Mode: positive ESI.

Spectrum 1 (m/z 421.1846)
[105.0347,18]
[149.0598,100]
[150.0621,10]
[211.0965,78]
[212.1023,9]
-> Composition C22H29O8+; not identified further. Retention 3.3 min.
Peak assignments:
- 211.0965: C11H15O4+
- 149.0598: C9H9O2+
- 105.0347: C7H5O+

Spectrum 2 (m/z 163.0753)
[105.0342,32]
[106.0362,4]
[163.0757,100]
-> Composition C10H11O2+; not identified further. Possibly formed in the source. Retention 4.0 min.
Peak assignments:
- 163.0757: precursor
- 105.0342: C7H5O+ (C3H6O lost)

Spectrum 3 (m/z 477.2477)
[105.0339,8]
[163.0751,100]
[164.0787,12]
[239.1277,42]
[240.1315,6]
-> Composition C26H37O8+; not identified further. Retention 4.0 min.
Peak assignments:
- 239.1277: C13H19O4+
- 163.0751: C10H11O2+
- 105.0339: C7H5O+
Candidates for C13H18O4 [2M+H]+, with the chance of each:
- 1-(2-hydroxypropoxy)propan-2-yl benzoate, CC(O)COCC(C)OC(=O)c1ccccc1 30%
- 3-(3-hydroxypropoxy)propyl benzoate, O=C(OCCCOCCCO)c1ccccc1 12%
- 1-(1-hydroxypropan-2-yloxy)propan-2-yl benzoate, CC(CO)OCC(C)OC(=O)c1ccccc1 8%
- 2-(2-hydroxypropoxy)propyl benzoate, CC(O)COC(C)COC(=O)c1ccccc1 7%
- other 43%

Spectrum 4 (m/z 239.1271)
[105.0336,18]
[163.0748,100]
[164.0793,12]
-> C13H19O4+; most likely C13H18O4 as [M+H]+. No structure assigned. Class: Benzene and substituted derivatives. Retention 4.1 min.
Peak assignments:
- 163.0748: C10H11O2+ (C3H8O2 lost)
- 105.0336: C7H5O+
Candidates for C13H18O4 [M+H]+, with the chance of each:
- 1-(2-hydroxypropoxy)propan-2-yl benzoate, CC(O)COCC(C)OC(=O)c1ccccc1 30%
- 3-(3-hydroxypropoxy)propyl benzoate, O=C(OCCCOCCCO)c1ccccc1 12%
- 2-(2-hydroxypropoxy)propyl benzoate, CC(O)COC(C)COC(=O)c1ccccc1 6%
- 1-(1-hydroxypropan-2-yloxy)propan-2-yl benzoate, CC(CO)OCC(C)OC(=O)c1ccccc1 6%
- 2-(1-hydroxypropan-2-yloxy)propyl benzoate, CC(CO)OC(C)COC(=O)c1ccccc1 3%
- other 43%

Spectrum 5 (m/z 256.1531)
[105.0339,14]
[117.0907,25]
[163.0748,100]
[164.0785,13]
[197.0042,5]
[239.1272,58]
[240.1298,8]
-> C13H22NO4+; most likely C13H18O4 as [M+NH4]+. No structure assigned. Class: Benzene and substituted derivatives. Retention 4.1 min.
Peak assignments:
- 239.1272: C13H19O4+ (NH3 lost)
- 163.0748: C10H11O2+ (C3H11NO2 lost)
- 117.0907: C6H13O2+
- 105.0339: C7H5O+

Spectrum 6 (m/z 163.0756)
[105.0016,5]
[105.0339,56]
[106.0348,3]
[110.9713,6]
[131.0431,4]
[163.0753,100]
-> Composition C10H11O2+; not identified further. Possibly formed in the source. Retention 4.6 min.
Peak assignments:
- 163.0753: precursor
- 105.0339: C7H5O+ (C3H6O lost)

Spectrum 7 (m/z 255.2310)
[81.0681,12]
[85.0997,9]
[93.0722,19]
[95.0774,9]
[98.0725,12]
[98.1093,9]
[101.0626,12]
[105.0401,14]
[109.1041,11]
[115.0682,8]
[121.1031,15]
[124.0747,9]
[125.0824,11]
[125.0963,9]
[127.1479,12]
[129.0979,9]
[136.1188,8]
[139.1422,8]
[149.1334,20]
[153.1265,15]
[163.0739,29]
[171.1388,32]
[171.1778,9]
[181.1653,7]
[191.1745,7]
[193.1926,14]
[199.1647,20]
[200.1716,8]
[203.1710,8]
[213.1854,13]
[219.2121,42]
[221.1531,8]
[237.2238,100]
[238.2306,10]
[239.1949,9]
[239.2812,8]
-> Composition C16H31O2+; not identified further. Retention 5.8 min.
Peak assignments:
- 237.2238: C16H29O+ (H2O lost)
- 219.2121: C16H27+ (2 H2O lost)
- 213.1854: C13H25O2+ (C3H6 lost)
- 171.1388: C10H19O2+ (C6H12 lost)
- 153.1265: C10H17O+
- 127.1479: C9H19+
- 125.0963: C8H13O+
- 85.0997: C6H13+
- 81.0681: C6H9+

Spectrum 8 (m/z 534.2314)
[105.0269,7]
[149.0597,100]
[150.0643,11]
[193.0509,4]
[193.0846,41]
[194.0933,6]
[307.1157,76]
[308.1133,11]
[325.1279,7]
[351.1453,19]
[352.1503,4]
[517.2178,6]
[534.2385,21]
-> C27H36NO10+; most likely C27H32O10 as [M+NH4]+. No structure assigned. Class: Benzene and substituted derivatives. Retention 5.8 min.
Peak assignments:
- 534.2385: precursor
- 351.1453: C18H23O7+
- 325.1279: C16H21O7+
- 308.1133: C15H18NO6+
- 307.1157: C16H19O6+
- 193.0846: C11H13O3+
- 193.0509: C10H9O4+
- 149.0597: C9H9O2+
Candidates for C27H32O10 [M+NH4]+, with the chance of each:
- O=C(CCCC(=O)OCCOCCOC(=O)c1ccccc1)OCCOCCOC(=O)c1ccccc1 (in silico) 20%
- other 80%

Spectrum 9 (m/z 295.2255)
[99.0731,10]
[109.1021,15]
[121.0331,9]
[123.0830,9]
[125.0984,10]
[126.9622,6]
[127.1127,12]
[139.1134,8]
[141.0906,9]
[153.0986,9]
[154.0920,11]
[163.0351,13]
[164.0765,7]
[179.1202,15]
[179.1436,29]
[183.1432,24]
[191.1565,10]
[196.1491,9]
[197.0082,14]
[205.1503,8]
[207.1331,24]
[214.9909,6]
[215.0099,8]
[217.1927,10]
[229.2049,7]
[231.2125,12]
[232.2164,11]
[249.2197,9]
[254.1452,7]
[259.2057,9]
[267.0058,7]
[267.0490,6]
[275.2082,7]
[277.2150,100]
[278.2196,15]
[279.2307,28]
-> Composition C18H31O3+; not identified further. Retention 6.1 min.
Peak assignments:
- 277.2150: C18H29O2+ (H2O lost)
- 259.2057: C18H27O+ (2 H2O lost)
- 249.2197: C17H29O+ (CH2O2 lost)
- 231.2125: C17H27+ (CH2O2 + H2O lost)
- 179.1436: C12H19O+
- 141.0906: C8H13O2+
- 139.1134: C9H15O+
- 127.1127: C8H15O+
- 109.1021: C8H13+

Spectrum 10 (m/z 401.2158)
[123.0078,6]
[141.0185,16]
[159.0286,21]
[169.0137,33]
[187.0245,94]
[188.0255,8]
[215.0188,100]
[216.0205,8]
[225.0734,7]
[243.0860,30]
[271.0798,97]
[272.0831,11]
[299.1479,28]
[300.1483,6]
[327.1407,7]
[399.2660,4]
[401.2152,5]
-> C20H33O8+; most likely C20H32O8 as [M+H]+. No structure assigned. Class: Carboxylic acids and derivatives. Retention 6.3 min.
Peak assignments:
- 401.2152: precursor
- 327.1407: C16H23O7+ (C4H10O lost)
- 299.1479: C15H23O6+
- 271.0798: C12H15O7+
- 243.0860: C11H15O6+
- 225.0734: C11H13O5+
- 215.0188: C8H7O7+
- 187.0245: C7H7O6+
- 169.0137: C7H5O5+
- 159.0286: C6H7O5+
- 141.0185: C6H5O4+

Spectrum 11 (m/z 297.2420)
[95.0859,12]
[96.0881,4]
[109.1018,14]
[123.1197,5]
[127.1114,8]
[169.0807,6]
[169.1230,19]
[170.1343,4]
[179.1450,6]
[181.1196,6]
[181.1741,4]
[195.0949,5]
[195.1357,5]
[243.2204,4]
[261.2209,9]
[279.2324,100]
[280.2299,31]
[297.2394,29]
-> Composition C18H33O3+; not identified further. Retention 6.3 min.
Peak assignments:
- 297.2394: precursor
- 279.2324: C18H31O2+ (H2O lost)
- 261.2209: C18H29O+ (2 H2O lost)
- 179.1450: C12H19O+
- 169.1230: C10H17O2+
- 127.1114: C8H15O+
- 109.1018: C8H13+
- 95.0859: C7H11+

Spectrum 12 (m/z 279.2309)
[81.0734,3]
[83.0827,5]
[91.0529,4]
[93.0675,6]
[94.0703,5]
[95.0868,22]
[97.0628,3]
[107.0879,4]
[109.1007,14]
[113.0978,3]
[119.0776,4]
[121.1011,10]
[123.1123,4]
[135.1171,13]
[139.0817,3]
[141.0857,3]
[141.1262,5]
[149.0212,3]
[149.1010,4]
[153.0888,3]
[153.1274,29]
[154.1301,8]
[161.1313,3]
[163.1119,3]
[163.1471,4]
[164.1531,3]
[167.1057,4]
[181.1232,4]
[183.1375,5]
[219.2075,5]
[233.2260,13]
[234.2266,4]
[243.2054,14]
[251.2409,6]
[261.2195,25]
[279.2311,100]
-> Composition C18H31O2+; not identified further. Retention 6.4 min.
Peak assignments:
- 279.2311: precursor
- 261.2195: C18H29O+ (H2O lost)
- 233.2260: C17H29+ (CH2O2 lost)
- 183.1375: C11H19O2+ (C7H12 lost)
- 181.1232: C11H17O2+ (C7H14 lost)
- 167.1057: C10H15O2+
- 163.1471: C12H19+
- 163.1119: C11H15O+
- 161.1313: C12H17+
- 153.1274: C10H17O+
- 141.1262: C9H17O+
- 135.1171: C10H15+
- 121.1011: C9H13+
- 113.0978: C7H13O+
- 109.1007: C8H13+
- 95.0868: C7H11+
- 91.0529: C7H7+

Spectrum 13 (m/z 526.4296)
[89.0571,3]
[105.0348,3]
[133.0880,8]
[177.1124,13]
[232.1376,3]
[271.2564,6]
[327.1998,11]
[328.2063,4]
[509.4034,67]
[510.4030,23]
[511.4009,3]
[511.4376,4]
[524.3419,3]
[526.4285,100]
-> Composition C27H60NO8+; not identified further. Class: Organooxygen compounds. Retention 6.6 min.
Peak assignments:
- 526.4285: precursor
- 510.4030: C26H56NO8+ (CH4 lost)
- 509.4034: C27H57O8+ (NH3 lost)
- 327.1998: C14H31O8+
- 105.0348: C7H5O+

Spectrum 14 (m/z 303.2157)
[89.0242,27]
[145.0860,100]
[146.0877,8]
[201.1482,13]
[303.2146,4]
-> C16H31O5+; most likely C16H30O5 as [M+H]+. No structure assigned. Class: Fatty Acyls. Retention 6.7 min.
Peak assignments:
- 303.2146: precursor
- 201.1482: C11H21O3+
- 145.0860: C7H13O3+
- 89.0242: C3H5O3+
Candidates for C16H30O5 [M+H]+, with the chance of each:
- dibutyl 2-butoxybutanedioate, CCCCOC(=O)CC(OCCCC)C(=O)OCCCC 50%
- bis(2-methylpropyl) 2-(2-methylpropoxy)butanedioate, CC(C)COC(=O)CC(OCC(C)C)C(=O)OCC(C)C 15%
- other 35%

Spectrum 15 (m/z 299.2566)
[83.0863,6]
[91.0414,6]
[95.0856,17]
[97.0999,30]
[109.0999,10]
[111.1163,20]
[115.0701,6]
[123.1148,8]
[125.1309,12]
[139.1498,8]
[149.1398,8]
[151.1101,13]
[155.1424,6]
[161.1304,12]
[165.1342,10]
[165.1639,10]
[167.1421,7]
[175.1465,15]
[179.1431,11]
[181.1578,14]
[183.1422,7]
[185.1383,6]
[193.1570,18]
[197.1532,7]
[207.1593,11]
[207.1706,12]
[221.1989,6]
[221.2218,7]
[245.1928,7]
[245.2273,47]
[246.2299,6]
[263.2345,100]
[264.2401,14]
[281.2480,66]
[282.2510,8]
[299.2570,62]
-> Composition C18H35O3+; not identified further. Retention 6.8 min.
Peak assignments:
- 299.2570: precursor
- 281.2480: C18H33O2+ (H2O lost)
- 263.2345: C18H31O+ (2 H2O lost)
- 245.2273: C18H29+ (3 H2O lost)
- 197.1532: C12H21O2+
- 181.1578: C12H21O+
- 167.1421: C11H19O+
- 165.1639: C12H21+
- 155.1424: C10H19O+
- 151.1101: C10H15O+
- 139.1498: C10H19+
- 125.1309: C9H17+
- 111.1163: C8H15+
- 109.0999: C8H13+
- 97.0999: C7H13+
- 95.0856: C7H11+
- 83.0863: C6H11+

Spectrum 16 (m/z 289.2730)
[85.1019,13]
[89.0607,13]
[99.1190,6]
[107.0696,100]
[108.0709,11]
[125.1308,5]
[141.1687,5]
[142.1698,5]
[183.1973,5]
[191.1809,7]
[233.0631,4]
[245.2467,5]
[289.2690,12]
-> C17H37O3+; most likely C17H36O3 as [M+H]+. No structure assigned. Retention 6.9 min.
Peak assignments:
- 245.2467: C15H33O2+ (C2H4O lost)
- 191.1809: C14H23+ (C3H14O3 lost)
- 125.1308: C9H17+
- 107.0696: C4H11O3+
- 85.1019: C6H13+
Candidates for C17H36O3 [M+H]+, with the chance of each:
- 2-(2-tridecoxyethoxy)ethanol, CCCCCCCCCCCCCOCCOCCO 39%
- 2-[2-(11-methyldodecoxy)ethoxy]ethanol, CC(C)CCCCCCCCCCOCCOCCO 4%
- other 57%

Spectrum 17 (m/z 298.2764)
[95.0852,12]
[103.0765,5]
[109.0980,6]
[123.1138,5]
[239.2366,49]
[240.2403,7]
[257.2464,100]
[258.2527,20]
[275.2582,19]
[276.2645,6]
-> Composition C18H36NO2+; not identified further. Retention 7.6 min.
Peak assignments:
- 257.2464: C16H33O2+ (C2H3N lost)
- 239.2366: C16H31O+ (C2H5NO lost)
- 103.0765: C5H11O2+
- 95.0852: C7H11+

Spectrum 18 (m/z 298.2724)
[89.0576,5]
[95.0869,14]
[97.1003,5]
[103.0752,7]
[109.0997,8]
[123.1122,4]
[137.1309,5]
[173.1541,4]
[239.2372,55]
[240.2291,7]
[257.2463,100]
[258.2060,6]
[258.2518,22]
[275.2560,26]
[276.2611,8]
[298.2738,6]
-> Composition C18H36NO2+; not identified further. Retention 7.6 min.
Peak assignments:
- 298.2738: precursor
- 257.2463: C16H33O2+ (C2H3N lost)
- 239.2372: C16H31O+ (C2H5NO lost)
- 173.1541: C10H21O2+
- 137.1309: C10H17+
- 109.0997: C8H13+
- 103.0752: C5H11O2+
- 97.1003: C7H13+
- 95.0869: C7H11+

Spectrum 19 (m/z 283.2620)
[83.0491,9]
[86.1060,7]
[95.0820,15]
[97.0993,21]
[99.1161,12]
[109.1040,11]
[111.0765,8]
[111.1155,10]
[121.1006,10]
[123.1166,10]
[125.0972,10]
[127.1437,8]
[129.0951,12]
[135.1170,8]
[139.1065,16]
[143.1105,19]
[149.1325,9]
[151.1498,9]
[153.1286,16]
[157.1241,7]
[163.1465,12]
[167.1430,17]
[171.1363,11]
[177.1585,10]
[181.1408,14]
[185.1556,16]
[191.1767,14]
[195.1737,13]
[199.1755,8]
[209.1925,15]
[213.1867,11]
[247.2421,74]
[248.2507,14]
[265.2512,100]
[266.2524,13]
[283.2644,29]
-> Composition C18H35O2+; not identified further. Retention 7.7 min.
Peak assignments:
- 283.2644: precursor
- 265.2512: C18H33O+ (H2O lost)
- 247.2421: C18H31+ (2 H2O lost)
- 213.1867: C13H25O2+ (C5H10 lost)
- 209.1925: C14H25O+ (C4H10O lost)
- 195.1737: C13H23O+ (C5H12O lost)
- 185.1556: C11H21O2+ (C7H14 lost)
- 171.1363: C10H19O2+
- 167.1430: C11H19O+
- 157.1241: C9H17O2+
- 153.1286: C10H17O+
- 151.1498: C11H19+
- 149.1325: C11H17+
- 135.1170: C10H15+
- 125.0972: C8H13O+
- 123.1166: C9H15+
- 121.1006: C9H13+
- 111.1155: C8H15+
- 99.1161: C7H15+
- 83.0491: C5H7O+

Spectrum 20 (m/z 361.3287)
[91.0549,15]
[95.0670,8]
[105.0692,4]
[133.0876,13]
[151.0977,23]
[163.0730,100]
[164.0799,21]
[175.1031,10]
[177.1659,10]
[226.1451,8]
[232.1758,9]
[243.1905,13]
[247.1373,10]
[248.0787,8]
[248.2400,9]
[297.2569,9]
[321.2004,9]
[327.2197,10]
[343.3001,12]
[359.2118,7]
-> Unknown. Retention 7.7 min.

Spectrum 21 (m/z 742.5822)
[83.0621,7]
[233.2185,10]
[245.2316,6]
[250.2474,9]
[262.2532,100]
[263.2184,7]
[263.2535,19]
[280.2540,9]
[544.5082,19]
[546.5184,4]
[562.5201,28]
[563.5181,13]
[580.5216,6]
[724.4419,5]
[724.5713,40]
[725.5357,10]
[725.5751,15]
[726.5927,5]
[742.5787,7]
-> C42H80NO9+; most likely C42H79NO9 as [M+H]+. No structure assigned. Class: Sphingolipids. Retention 9.0 min.
Peak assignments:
- 742.5787: precursor
- 724.5713: C42H78NO8+ (H2O lost)
- 563.5181: C40H67O+
- 562.5201: C36H68NO3+
- 544.5082: C36H66NO2+
- 262.2532: C18H32N+

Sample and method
Sample origin: Homo sapiens
MS platform: maXis
Study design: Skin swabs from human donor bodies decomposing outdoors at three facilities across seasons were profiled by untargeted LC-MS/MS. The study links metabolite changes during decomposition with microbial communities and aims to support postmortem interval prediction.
Sample: material: skin swab; clinical group: deceased; treatment: decomposition of donor body outdoors; extract: 80% methanol; method: reverse phase C18, positive ESI, maXis II
Project: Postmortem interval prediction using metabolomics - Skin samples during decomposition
